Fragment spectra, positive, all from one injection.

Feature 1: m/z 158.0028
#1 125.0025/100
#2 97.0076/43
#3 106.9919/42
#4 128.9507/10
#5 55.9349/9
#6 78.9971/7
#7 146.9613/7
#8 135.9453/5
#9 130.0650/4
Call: No annotation. RT 79 s.

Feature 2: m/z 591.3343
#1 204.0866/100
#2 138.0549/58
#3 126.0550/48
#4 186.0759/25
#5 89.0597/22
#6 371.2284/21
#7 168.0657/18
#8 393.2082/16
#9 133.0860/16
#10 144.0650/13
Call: Assigned ions: 204.0866 C8H14NO5+, 138.0549 C7H8NO2+. Likely formula C24H47NO14 ([M+NH4]+, ion C24H51N2O14+). Confidence 0.91. RT 143 s.
Chance of each structure for C24H47NO14 [M+NH4]+: CC(=O)NC1C(OCCOCCOCCOCCOCCOCCOCCOCCO)OC(CO)C(O)C1O (in silico): 0.16; none of these: 0.84

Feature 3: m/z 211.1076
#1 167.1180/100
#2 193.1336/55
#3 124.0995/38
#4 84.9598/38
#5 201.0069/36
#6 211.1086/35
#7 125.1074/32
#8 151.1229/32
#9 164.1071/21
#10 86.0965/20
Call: Composition C10H15N2O3+; not identified further. Confidence 0.99. RT 80 s.

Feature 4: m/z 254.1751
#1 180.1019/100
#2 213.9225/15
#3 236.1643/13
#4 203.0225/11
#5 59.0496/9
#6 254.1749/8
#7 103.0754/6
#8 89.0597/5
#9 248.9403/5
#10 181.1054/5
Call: Main product ions: 236.1643 C14H22NO2+, 180.1019 C10H14NO2+. Likely formula C14H23NO3 ([M+H]+, ion C14H24NO3+). Confidence 0.92. RT 115 s.

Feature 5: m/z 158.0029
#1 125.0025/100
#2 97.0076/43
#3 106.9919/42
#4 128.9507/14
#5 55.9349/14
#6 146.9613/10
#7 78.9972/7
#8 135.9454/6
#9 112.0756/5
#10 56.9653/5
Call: Unknown. RT 141 s.

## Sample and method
Organism or sample type: Homo sapiens
MS platform: Q Exactive
Study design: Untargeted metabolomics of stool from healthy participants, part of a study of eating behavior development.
Method: C18 RP-UHPLC, Q Exactive, positive mode
Clinical group: healthy
Extract: ethanol-water (9:1)
Material: stool
Data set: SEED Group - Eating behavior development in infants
